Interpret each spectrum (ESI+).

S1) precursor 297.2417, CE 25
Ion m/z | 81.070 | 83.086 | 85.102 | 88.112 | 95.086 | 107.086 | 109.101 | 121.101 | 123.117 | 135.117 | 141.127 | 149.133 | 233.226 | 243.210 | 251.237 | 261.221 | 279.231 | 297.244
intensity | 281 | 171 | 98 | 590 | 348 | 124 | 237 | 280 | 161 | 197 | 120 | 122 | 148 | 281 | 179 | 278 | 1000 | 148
ann | C6H9+ | C6H11+ | C6H13+ | - | C7H11+ | C8H11+ | C8H13+ | C9H13+ | C9H15+ | C10H15+ | C9H17O+ | C11H17+ | - | - | C17H31O+ | C18H29O+ | C18H31O2+ | C18H33O3+ precursor
Composition C18H33O3+; not identified further. (p = 0.99). tR 19.0 min.

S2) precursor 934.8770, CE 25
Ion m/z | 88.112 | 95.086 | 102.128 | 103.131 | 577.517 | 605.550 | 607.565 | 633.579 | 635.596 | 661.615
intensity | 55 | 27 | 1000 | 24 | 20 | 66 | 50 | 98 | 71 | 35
ann | - | - | - | - | - | C39H73O4+ | C39H75O4+ | - | C41H79O4+ | -
Composition C59H116NO6+; not identified further. (p = 0.98). tR 19.1 min.

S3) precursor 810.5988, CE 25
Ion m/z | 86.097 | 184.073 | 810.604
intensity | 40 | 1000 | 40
ann | - | C5H15NO4P+ | C46H85NO8P+ precursor
C46H85NO8P+; most likely C46H84NO8P as [M+H]+. No structure assigned. Likely class: Glycerophospholipids. (p = 0.98). tR 19.2 min.

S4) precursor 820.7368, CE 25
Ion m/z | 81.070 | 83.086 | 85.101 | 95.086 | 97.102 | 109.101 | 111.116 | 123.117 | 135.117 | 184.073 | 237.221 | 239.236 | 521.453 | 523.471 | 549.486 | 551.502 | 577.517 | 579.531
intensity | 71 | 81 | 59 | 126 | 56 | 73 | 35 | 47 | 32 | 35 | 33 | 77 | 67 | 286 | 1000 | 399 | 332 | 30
ann | C6H9+ | C6H11+ | C6H13+ | C7H11+ | C7H13+ | C8H13+ | - | C9H15+ | - | - | - | C16H31O+ | - | C33H63O4+ | C35H65O4+ | C35H67O4+ | - | -
Best ion formula, uncertain: C51H98NO6+. tR 19.4 min.

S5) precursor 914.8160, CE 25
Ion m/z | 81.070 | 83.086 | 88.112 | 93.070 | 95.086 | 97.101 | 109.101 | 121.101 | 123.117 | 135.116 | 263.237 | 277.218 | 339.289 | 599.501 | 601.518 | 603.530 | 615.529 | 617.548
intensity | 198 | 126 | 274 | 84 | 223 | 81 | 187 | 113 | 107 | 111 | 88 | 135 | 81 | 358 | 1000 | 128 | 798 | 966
ann | C6H9+ | C6H11+ | - | C7H9+ | C7H11+ | C7H13+ | C8H13+ | C9H13+ | C9H15+ | C10H15+ | C18H31O+ | C18H29O2+ | C21H39O3+ | - | C39H69O4+ | - | - | -
Composition C58H108NO6+; not identified further. Likely class: Glycerolipids. (p = 1.00). tR 19.5 min.

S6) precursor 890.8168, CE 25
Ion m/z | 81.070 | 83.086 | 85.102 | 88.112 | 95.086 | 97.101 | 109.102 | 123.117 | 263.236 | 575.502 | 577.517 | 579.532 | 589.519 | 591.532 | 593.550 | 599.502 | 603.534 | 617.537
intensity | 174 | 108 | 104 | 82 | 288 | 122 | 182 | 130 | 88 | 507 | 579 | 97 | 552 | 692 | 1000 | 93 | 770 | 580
ann | C6H9+ | C6H11+ | C6H13+ | - | C7H11+ | C7H13+ | C8H13+ | C9H15+ | - | C37H67O4+ | C37H69O4+ | - | C38H69O4+ | - | C38H73O4+ | - | C39H71O4+ | C39H71NO4+•
Composition C56H108NO6+; not identified further. Likely class: Glycerolipids. (p = 1.00). tR 19.5 min.

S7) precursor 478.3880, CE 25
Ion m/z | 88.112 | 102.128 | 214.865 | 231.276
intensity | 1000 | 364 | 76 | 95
ann | C5H14N+ | C6H16N+ | - | -
Composition C29H52NO4+; not identified further. Likely class: Steroids and steroid derivatives. (p = 0.90). tR 19.6 min.

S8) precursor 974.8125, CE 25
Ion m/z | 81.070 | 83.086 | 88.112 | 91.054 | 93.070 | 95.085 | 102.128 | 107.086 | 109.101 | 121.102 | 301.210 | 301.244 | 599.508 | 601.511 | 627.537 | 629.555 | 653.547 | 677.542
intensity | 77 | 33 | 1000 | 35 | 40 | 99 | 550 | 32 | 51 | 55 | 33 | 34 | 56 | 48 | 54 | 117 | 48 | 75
ann | C6H9+ | - | C5H14N+ | - | C7H9+ | C7H11+ | C6H16N+ | - | C8H13+ | C9H13+ | - | - | - | - | C41H71O4+ | C42H72NNaO+• | C41H74NaO4+ | -
Composition C61H109NNaO6+; not identified further. This ion alone may not settle the call. (p = 0.96). tR 19.7 min.

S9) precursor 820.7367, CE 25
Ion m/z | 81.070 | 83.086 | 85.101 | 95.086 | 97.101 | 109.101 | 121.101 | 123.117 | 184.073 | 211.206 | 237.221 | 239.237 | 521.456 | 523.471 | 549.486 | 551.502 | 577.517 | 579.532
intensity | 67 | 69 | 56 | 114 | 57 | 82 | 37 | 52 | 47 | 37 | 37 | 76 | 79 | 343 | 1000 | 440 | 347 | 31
ann | C6H9+ | C6H11+ | C6H13+ | C7H11+ | C7H13+ | C8H13+ | - | C9H15+ | - | - | - | C16H31O+ | C33H61O4+ | C33H63O4+ | C35H65O4+ | C35H67O4+ | C37H69O4+ | -
Best ion formula, uncertain: C51H98NO6+. tR 19.8 min.

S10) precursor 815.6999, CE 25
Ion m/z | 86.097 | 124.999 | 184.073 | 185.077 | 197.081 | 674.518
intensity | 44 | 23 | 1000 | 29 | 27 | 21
ann | C5H12N+ | - | C5H15NO4P+ | - | - | -
Fragments are those of a sphingomyelin. Mass fits SM 42:1;O2, C47H95N2O6P, as [M+H]+. tR 19.8 min.

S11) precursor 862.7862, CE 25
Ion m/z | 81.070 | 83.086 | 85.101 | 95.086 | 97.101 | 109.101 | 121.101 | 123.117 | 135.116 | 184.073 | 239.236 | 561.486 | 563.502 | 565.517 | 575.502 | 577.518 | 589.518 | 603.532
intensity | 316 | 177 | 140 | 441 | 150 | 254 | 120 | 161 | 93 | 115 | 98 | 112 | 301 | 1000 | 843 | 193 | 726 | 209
ann | C6H9+ | C6H11+ | C6H13+ | C7H11+ | C7H13+ | C8H13+ | C9H13+ | C9H15+ | C10H15+ | - | - | - | - | - | C37H67O4+ | C37H69O4+ | C38H69O4+ | -
[M+NH4]+ of TG 51:2, C54H100O6 (rule-based lipid annotation). tR 19.9 min.

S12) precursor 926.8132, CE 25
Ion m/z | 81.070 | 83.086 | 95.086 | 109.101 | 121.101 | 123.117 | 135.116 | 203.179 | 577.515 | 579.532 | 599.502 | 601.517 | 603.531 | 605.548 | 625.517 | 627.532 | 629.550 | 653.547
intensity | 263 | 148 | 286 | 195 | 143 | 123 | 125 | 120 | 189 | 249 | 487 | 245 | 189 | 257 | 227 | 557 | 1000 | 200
ann | C6H9+ | C6H11+ | C7H11+ | C8H13+ | C9H13+ | C9H15+ | C10H15+ | C15H23+ | C35H70NaO4+ | C35H72NaO4+ | C37H68NaO4+ | C37H70NaO4+ | C37H72NaO4+ | C37H74NaO4+ | C39H70NaO4+ | C39H72NaO4+ | - | C41H74NaO4+
Composition C57H109NNaO6+; not identified further. This ion alone may not settle the call. (p = 0.98). tR 19.9 min.

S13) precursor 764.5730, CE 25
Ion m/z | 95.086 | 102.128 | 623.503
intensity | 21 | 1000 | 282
Not annotated. tR 20.1 min.

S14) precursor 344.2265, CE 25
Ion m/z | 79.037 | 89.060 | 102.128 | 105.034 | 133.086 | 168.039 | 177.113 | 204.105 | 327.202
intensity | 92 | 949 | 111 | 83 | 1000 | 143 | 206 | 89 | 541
ann | - | C4H9O2+ | - | C7H5O+ | C6H13O3+ | - | C8H17O4+ | - | C14H31O8+
heptaethylene glycol, OCCOCCOCCOCCOCCOCCOCCO or a close isomer (C14H30O8, [M+NH4]+). Likely class: Organooxygen compounds. (p = 0.95). tR 20.2 min.
Structure candidates for C14H30O8 [M+NH4]+, most likely first: 0.47 heptaethylene glycol, OCCOCCOCCOCCOCCOCCOCCO; 0.53 none of these

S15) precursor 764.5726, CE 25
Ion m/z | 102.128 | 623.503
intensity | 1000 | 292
Not annotated. tR 20.3 min.

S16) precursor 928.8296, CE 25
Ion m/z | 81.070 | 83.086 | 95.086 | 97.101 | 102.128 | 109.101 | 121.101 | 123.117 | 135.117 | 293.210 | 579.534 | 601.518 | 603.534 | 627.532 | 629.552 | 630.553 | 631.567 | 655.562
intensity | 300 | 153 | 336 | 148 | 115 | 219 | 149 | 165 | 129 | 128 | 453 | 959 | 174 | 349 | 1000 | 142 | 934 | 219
ann | C6H9+ | C6H11+ | C7H11+ | C7H13+ | - | C8H13+ | C9H13+ | C9H15+ | C10H15+ | - | C37H71O4+ | C39H69O4+ | C39H71O4+ | - | C41H73O4+ | - | C41H75O4+ | -
Composition C59H110NO6+; not identified further. Likely class: Glycerolipids. (p = 1.00). tR 20.4 min.

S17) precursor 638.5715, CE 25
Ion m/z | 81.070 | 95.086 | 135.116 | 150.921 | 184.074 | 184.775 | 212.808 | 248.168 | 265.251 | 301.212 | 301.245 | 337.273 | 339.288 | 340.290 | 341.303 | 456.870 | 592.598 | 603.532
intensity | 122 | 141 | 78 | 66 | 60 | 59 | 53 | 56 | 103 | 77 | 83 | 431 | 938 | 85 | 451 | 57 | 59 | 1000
ann | C6H9+ | C7H11+ | C10H15+ | - | - | - | - | - | - | - | - | - | - | - | - | - | - | -
Level 3: DG 36:2 | C39H72O5 | [M+NH4]+. Only the total of carbons and double bonds is known. tR 20.5 min.

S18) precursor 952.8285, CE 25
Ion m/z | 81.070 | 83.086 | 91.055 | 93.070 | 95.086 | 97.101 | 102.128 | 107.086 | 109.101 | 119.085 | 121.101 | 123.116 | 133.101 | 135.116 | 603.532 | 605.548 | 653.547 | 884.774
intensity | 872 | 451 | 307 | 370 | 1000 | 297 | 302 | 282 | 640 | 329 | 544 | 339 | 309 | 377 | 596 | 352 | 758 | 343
ann | C6H9+ | C6H11+ | C7H7+ | C7H9+ | C7H11+ | C7H13+ | - | C8H11+ | C8H13+ | C9H11+ | C9H13+ | C9H15+ | C10H13+ | C10H15+ | - | - | - | C56H102NO6+
Composition C61H110NO6+; not identified further. Likely class: Glycerolipids. (p = 1.00). tR 20.5 min.

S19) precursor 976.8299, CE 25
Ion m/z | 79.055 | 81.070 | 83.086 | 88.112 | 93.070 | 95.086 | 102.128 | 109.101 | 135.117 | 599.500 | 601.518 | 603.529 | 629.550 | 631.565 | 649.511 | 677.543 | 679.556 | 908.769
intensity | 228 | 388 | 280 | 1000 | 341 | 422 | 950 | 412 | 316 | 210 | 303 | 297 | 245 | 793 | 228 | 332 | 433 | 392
ann | C6H7+ | C6H9+ | C6H11+ | - | C7H9+ | C7H11+ | - | C8H13+ | C10H15+ | - | C39H69O4+ | - | C41H73O4+ | C41H75O4+ | - | - | C44H73NO4+• | C58H102NO6+
Composition C63H110NO6+; not identified further. (p = 0.97). tR 20.6 min.

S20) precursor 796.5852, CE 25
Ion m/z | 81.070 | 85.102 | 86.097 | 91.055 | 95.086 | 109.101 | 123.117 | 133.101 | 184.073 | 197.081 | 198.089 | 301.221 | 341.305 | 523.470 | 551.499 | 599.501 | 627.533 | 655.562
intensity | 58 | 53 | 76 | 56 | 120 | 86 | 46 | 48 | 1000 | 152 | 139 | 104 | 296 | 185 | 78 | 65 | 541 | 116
ann | C6H9+ | C6H13+ | C5H12N+ | C7H7+ | C7H11+ | C8H13+ | C9H15+ | C10H13+ | C5H15NO4P+ | C10H13O4+ | C6H17NO4P+ | - | C21H41O3+ | - | - | - | - | -
Composition C45H83NO8P+; not identified further. Likely class: Glycerophospholipids. (p = 0.99). tR 20.6 min.

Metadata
Sample origin: Mus musculus
Mass spectrometer: Thermo Q Exactive Plus Orbitrap
Run details: treatment: 24 h fasting, no NAC; method: positive mode, reversed phase C18; material: liver; genotype: wild type; chromatography: Reversed phase; ACQUITY UPLC CSH C18 (100 x 2.1mm,1.7um)
Study: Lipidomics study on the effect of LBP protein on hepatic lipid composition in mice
